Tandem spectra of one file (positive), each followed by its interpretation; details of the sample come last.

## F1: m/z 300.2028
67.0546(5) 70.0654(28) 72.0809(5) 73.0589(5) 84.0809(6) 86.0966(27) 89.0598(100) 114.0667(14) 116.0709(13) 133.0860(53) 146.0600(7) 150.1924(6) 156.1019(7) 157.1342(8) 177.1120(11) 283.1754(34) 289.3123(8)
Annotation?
The ion is C12H30NO7+. Class: Organooxygen compounds. Confidence 1.00. Retention time: 1.6 min.
Peaks: 67.0546: C5H7+; 89.0598: C4H9O2+; 133.0860: C6H13O3+; 156.1019: C8H14NO2+; 283.1754: C12H27O7+ (NH3 lost)

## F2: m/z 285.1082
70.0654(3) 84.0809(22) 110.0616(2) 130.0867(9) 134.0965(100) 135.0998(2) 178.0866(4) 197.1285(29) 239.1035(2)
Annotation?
Formula C12H16N2O6 ([M+H]+), rings plus double bonds: 6. No structure assigned. Retention time: 1.6 min.
Peaks: 84.0809: C5H10N+; 130.0867: C6H12NO2+; 134.0965: C9H12N+; 197.1285: C10H17N2O2+ (C2O4 lost)

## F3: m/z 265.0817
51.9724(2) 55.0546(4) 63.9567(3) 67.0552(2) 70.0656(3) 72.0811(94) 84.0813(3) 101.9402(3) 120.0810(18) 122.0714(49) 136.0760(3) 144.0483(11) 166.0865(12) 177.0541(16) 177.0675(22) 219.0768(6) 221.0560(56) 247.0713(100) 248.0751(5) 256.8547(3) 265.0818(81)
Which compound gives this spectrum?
Ion formula probably C12H13N2O5+. Confidence 0.64. Retention time: 1.8 min.
Peaks: 120.0810: C8H10N+; 166.0865: C9H12NO2+ (C3HNO3 lost); 177.0541: C10H9O3+ (C2H4N2O2 lost); 219.0768: C11H11N2O3+ (CH2O2 lost); 221.0560: C10H9N2O4+ (C2H4O lost); 247.0713: C12H11N2O4+ (H2O lost); 265.0818: C12H13N2O5+ precursor

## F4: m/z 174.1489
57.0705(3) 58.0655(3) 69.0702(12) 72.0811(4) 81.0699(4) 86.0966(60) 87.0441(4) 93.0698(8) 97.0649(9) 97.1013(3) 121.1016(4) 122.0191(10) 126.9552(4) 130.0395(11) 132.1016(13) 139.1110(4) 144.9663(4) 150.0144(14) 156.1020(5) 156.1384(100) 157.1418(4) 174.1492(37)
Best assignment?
Ion C9H20NO2+, likely [M+H]+ of C9H19NO2; structure open. Confidence 0.79. Retention time: 1.8 min.
Peaks: 69.0702: C5H9+; 72.0811: C4H10N+; 86.0966: C5H12N+ (C4H8O2 lost); 87.0441: C4H7O2+ (C5H13N lost); 93.0698: C7H9+ (C2H11NO2 lost); 97.0649: C6H9O+ (C3H11NO lost); 121.1016: C9H13+ (2 H2O + NH3 lost); 132.1016: C6H14NO2+ (C3H6 lost); 156.1384: C9H18NO+ (H2O lost); 174.1492: C9H20NO2+ precursor

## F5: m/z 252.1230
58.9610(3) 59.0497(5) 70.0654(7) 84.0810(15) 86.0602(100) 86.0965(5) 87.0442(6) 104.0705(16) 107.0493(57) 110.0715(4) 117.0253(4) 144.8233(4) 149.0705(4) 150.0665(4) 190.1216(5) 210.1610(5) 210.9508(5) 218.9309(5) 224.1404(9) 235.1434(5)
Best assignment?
Ion C13H18NO4+, likely [M+H]+ of C13H17NO4; structure open. Class: Carboxylic acids and derivatives. Confidence 0.93. Retention time: 2.0 min.
Chance of each structure for C13H17NO4 [M+H]+: O=C(O)CCCNC(=O)CCc1ccc(O)cc1 (in silico), p=0.21; none of these, p=0.79
Peaks: 59.0497: C3H7O+; 70.0654: C4H8N+; 84.0810: C5H10N+; 86.0602: C4H8NO+; 86.0965: C5H12N+; 87.0442: C4H7O2+; 104.0705: C4H10NO2+; 107.0493: C7H7O+

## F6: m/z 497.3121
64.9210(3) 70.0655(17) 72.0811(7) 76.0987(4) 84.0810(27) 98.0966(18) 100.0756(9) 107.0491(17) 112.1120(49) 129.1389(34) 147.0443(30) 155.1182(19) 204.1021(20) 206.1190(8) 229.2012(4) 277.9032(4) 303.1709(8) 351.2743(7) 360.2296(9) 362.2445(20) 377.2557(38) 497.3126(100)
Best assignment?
Ion C28H41N4O4+, likely [M+H]+ of C28H40N4O4; structure open. Confidence 0.93. Retention time: 2.1 min.
Chance of each structure for C28H40N4O4 [M+H]+: O=C1CC(c2ccc(O)cc2)NCCCNCCCCN(C(=O)CCc2ccc(O)cc2)CCCN1 (in silico), p=0.20; none of these, p=0.80
Peaks: 70.0655: C4H8N+; 72.0811: C4H10N+; 84.0810: C5H10N+; 98.0966: C6H12N+; 100.0756: C5H10NO+; 107.0491: C7H7O+; 112.1120: C7H14N+; 129.1389: C7H17N2+; 147.0443: C9H7O2+; 155.1182: C8H15N2O+; 204.1021: C12H14NO2+; 303.1709: C17H23N2O3+; 351.2743: C19H35N4O2+; 360.2296: C20H30N3O3+; 362.2445: C20H32N3O3+; 377.2557: C20H33N4O3+; 497.3126: C28H41N4O4+ precursor

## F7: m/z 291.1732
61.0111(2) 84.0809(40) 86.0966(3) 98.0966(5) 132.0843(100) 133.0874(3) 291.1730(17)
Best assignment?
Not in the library, but it fragments like Met-Leu (CSCCC(N)C(=O)NC(CC(C)C)C(=O)O) offset by +28.0313 = +C2H4. 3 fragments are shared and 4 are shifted. Ion C13H27N2O3S+, neutral C13H26N2O3S. Retention time: 2.2 min.
Peaks: 61.0111: C2H5S+; 84.0809: C5H10N+; 86.0966: C5H12N+; 98.0966: C6H12N+; 132.0843: C6H14NS+; 291.1730: C13H27N2O3S+ precursor

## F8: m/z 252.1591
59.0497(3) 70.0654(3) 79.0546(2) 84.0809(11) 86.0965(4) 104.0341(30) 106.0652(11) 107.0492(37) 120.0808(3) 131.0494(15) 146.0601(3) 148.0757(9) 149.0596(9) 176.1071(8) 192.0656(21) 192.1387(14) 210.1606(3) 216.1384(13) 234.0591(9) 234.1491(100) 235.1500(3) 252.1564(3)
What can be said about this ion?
The ion is C14H22NO3+. Confidence 0.99. Retention time: 2.2 min.
Peaks: 84.0809: C5H10N+; 104.0341: C3H6NO3+; 106.0652: C7H8N+; 107.0492: C7H7O+; 131.0494: C9H7O+; 148.0757: C9H10NO+; 149.0596: C9H9O2+; 176.1071: C11H14NO+ (C3H8O2 lost); 192.1387: C12H18NO+ (C2H4O2 lost); 216.1384: C14H18NO+ (2 H2O lost); 234.1491: C14H20NO2+ (H2O lost)
